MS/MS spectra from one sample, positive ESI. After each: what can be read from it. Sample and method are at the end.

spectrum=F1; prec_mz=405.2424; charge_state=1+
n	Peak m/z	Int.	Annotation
1	69.0702	29	C5H9+
2	81.0700	52	C6H9+
3	93.0700	29	C7H9+
4	95.0855	76	C7H11+
5	105.0699	32	C8H9+
6	107.0855	55	C8H11+
7	109.1012	62	C8H13+
8	119.0855	49	C9H11+
9	121.1011	49
10	123.1168	36	C9H15+
11	133.1010	35	C10H13+
12	135.1167	38	C10H15+
13	145.1010	43	C11H13+
14	147.1168	42	C11H15+
15	149.1324	41	C11H17+
16	153.0545	73	C8H9O3+
17	157.1010	29	C12H13+
18	159.1168	51	C12H15+
19	161.1324	45	C12H17+
20	163.1479	26	C12H19+
21	171.1167	34	C13H15+
22	173.1324	42	C13H17+
23	175.1482	37	C13H19+
24	177.1637	21	C13H21+
25	185.1324	24	C14H17+
26	187.1480	36	C14H19+
27	189.1636	22	C14H21+
28	197.1322	27	C15H17+
29	199.1479	48	C15H19+
30	201.1636	40	C15H21+
31	203.1791	22	C15H23+
32	213.1637	25	C16H21+
33	215.1794	23	C16H23+
34	229.1951	19	C17H25+
35	253.1950	32	C19H25+
36	405.2421	100	C27H33O3+ (precursor)
ID: Ion formula probably C27H33O3+. Estimated probability 0.76. Eluted at 7.0 min.

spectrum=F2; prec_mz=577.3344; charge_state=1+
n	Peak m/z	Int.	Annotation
1	67.0546	1	C5H7+
2	69.0703	2	C5H9+
3	81.0700	7	C6H9+
4	95.0855	30	C7H11+
5	99.0806	1
6	115.0754	2	C6H11O2+
7	123.0804	14	C8H11O+
8	125.0960	2	C8H13O+
9	141.0910	26	C8H13O2+
10	155.0680	7	C6H12NaO3+
11	163.0731	25	C8H12NaO2+
12	251.1626	2	C13H24NaO3+
13	295.1515	6	C14H24NaO5+
14	303.1575	5	C16H24NaO4+
15	305.1714	4	C16H26NaO4+
16	435.2353	11	C22H36NaO7+
17	437.2505	19	C22H38NaO7+
18	445.2557	22	C24H38NaO6+
19	577.3346	100	C30H50NaO9+ (precursor)
ID: C30H50NaO9+; most likely C30H50O9 as [M+Na]+. No structure assigned. Estimated probability 0.95. Eluted at 7.1 min.

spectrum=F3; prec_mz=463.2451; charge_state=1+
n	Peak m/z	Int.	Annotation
1	105.0336	4
2	173.0209	100	C8H6NaO3+
3	313.2137	84	C19H30NaO2+
4	463.2458	24	C27H36NaO5+ (precursor)
ID: Composition C27H36NaO5+; not identified further. This ion alone may not settle the call. Estimated probability 0.93. Eluted at 7.1 min.

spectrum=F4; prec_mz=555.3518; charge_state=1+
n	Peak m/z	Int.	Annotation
1	69.0702	7	C5H9+
2	81.0700	13	C6H9+
3	95.0855	69	C7H11+
4	99.0804	9	C6H11O+
5	115.0753	28	C6H11O2+
6	123.0803	37	C8H11O+
7	125.0961	5	C8H13O+
8	141.0909	100	C8H13O2+
9	143.1066	6	C8H15O2+
10	159.1017	4	C8H15O3+
ID: Composition C30H51O9+; not identified further. This ion alone may not settle the call. Estimated probability 0.95. Eluted at 7.1 min.

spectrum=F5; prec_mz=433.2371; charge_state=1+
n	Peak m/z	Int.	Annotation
1	105.0335	11	C7H5O+
2	231.0651	31	C13H11O4+
3	249.0758	7
4	309.1120	100	C19H17O4+
5	365.1746	25	C23H25O4+ (C5H8 lost)
6	433.2375	4	C28H33O4+ (precursor)
ID: Composition C28H33O4+; not identified further. Estimated probability 0.95. Eluted at 7.1 min.

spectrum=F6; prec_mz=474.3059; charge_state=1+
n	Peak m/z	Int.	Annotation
1	67.0546	11	C5H7+
2	81.0701	25	C6H9+
3	93.0699	3
4	107.0855	9	C8H11+
5	109.1012	30	C8H13+
6	123.1168	72	C9H15+
7	133.1012	23	C10H13+
8	151.1118	31	C10H15O+
9	169.1223	100	C10H17O2+
ID: C24H44NO8+; most likely C24H40O8 as [M+NH4]+. No structure assigned. Likely class: Carboxylic acids and derivatives. Estimated probability 0.99. Eluted at 7.1 min.

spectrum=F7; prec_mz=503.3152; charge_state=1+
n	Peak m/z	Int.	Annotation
1	57.0703	4	C4H9+
2	67.0546	7	C5H7+
3	69.0702	13	C5H9+
4	79.0544	4	C6H7+
5	81.0700	58	C6H9+
6	95.0855	42	C7H11+
7	105.0335	37	C7H5O+
8	109.1011	4
9	137.1324	12	C10H17+
10	177.0180	9	C9H5O4+
11	195.0287	27
12	219.1013	4
13	233.0807	4
14	243.0652	3
15	255.0651	77	C15H11O4+
16	311.1276	100	C19H19O4+
17	367.1905	3
18	379.1902	8	C24H27O4+
ID: Composition C33H43O4+; not identified further. Estimated probability 0.99. Eluted at 7.1 min.

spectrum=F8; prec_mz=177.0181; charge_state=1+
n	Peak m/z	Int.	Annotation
1	53.0391	6
2	81.0336	76
3	95.0855	5
4	99.0076	11
5	107.0854	7
6	109.0284	100
7	121.0283	7	C7H5O2+ (C2O2 lost)
8	121.1010	10
9	131.0126	4
10	149.0233	4	C8H5O3+ (CO lost)
11	167.0339	4
12	177.0181	31	C9H5O4+ (precursor)
ID: Composition C9H5O4+; not identified further. Estimated probability 0.99. Eluted at 7.1 min.

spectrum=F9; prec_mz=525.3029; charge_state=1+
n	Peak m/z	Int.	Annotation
1	69.0701	2
2	81.0700	8	C6H9+
3	95.0855	14	C7H11+
4	99.0805	4	C6H11O+
5	104.1072	3
6	109.1009	2
7	123.0804	11	C8H11O+
8	141.0910	11	C8H13O2+
9	163.0727	3	C8H12NaO2+
10	181.0835	6	C8H14NaO3+
11	184.0731	4
12	223.0941	11	C10H16NaO4+
13	235.0577	5	C10H12NaO5+
14	307.1883	12	C16H28NaO4+
15	321.1670	16	C16H26NaO5+
16	333.0728	16
17	367.2089	64	C18H32NaO6+
18	381.1879	9	C18H30NaO7+
19	457.1992	3
20	465.2820	19	C24H42NaO7+ (C2H4O2 lost)
21	525.3028	100	C26H46NaO9+ (precursor)
ID: C26H46NaO9+; most likely C26H46O9 as [M+Na]+. No structure assigned. Estimated probability 0.99. Eluted at 7.1 min.

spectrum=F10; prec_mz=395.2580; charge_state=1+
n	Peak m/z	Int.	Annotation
1	69.0702	5	C5H9+
2	81.0700	13	C6H9+
3	93.0699	12	C7H9+
4	95.0855	18	C7H11+
5	105.0335	44	C7H5O+
6	105.0699	7	C8H9+
7	107.0855	14	C8H11+
8	109.1012	12	C8H13+
9	119.0855	15	C9H11+
10	121.1011	19
11	123.1169	7	C9H15+
12	133.1011	15	C10H13+
13	135.1167	14	C10H15+
14	145.1011	10	C11H13+
15	147.1169	11	C11H15+
16	153.0546	100	C8H9O3+
17	159.1167	14	C12H15+
18	161.1324	18	C12H17+
19	163.1481	9	C12H19+
20	167.0703	13	C9H11O3+
21	173.1325	14	C13H17+
22	175.0755	9	C11H11O2+
23	175.1482	10	C13H19+
24	187.1481	25	C14H19+
25	189.1636	17	C14H21+
26	191.0701	6	C11H11O3+
27	193.0858	19	C11H13O3+
28	201.1637	6	C15H21+
29	217.0860	40	C13H13O3+
30	219.1017	12	C13H15O3+
31	229.1953	11	C17H25+
32	243.2106	9	C18H27+
33	271.1328	7	C17H19O3+
34	273.1485	12	C17H21O3+
35	339.1953	18	C22H27O3+ (C4H8 lost)
36	395.2579	42	C26H35O3+ (precursor)
ID: Composition C26H35O3+; not identified further. Estimated probability 0.99. Eluted at 7.0 min.

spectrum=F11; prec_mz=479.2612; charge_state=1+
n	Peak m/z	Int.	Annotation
1	67.0545	2	C5H7+
2	81.0700	3	C6H9+
3	93.0699	1
4	95.0853	1
5	107.0853	1	C8H11+
6	109.1011	6	C8H13+
7	123.1168	9	C9H15+
8	128.1362	1
9	133.1008	4	C10H13+
10	151.1118	4	C10H15O+
11	169.1227	5	C10H17O2+
12	191.1041	21	C10H16NaO2+
13	209.1140	1
14	251.1248	6	C12H20NaO4+
15	266.0505	1
16	311.1462	16	C14H24NaO6+
17	359.2193	4	C20H32NaO4+
18	419.2401	26	C22H36NaO6+ (C2H4O2 lost)
19	479.2612	100	C24H40NaO8+ (precursor)
ID: C24H40NaO8+; most likely C24H40O8 as [M+Na]+. No structure assigned. Estimated probability 0.99. Eluted at 7.1 min.

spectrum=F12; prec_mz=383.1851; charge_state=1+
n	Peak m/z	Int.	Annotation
1	105.0335	10	C7H5O+
2	177.0181	9	C9H5O4+
3	195.0287	19	C9H7O5+
4	231.0650	10	C13H11O4+
5	249.0756	7	C13H13O5+
6	255.0650	39	C15H11O4+
7	309.1120	14	C19H17O4+ (C4H10O lost)
8	327.1225	100	C19H19O5+ (C4H8 lost)
9	383.1850	4	C23H27O5+ (precursor)
ID: Composition C23H27O5+; not identified further. Likely class: Benzene and substituted derivatives. Estimated probability 1.00. Eluted at 7.0 min.

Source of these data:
Source given for the study: environmental samples
Instrument: Q Exactive
Study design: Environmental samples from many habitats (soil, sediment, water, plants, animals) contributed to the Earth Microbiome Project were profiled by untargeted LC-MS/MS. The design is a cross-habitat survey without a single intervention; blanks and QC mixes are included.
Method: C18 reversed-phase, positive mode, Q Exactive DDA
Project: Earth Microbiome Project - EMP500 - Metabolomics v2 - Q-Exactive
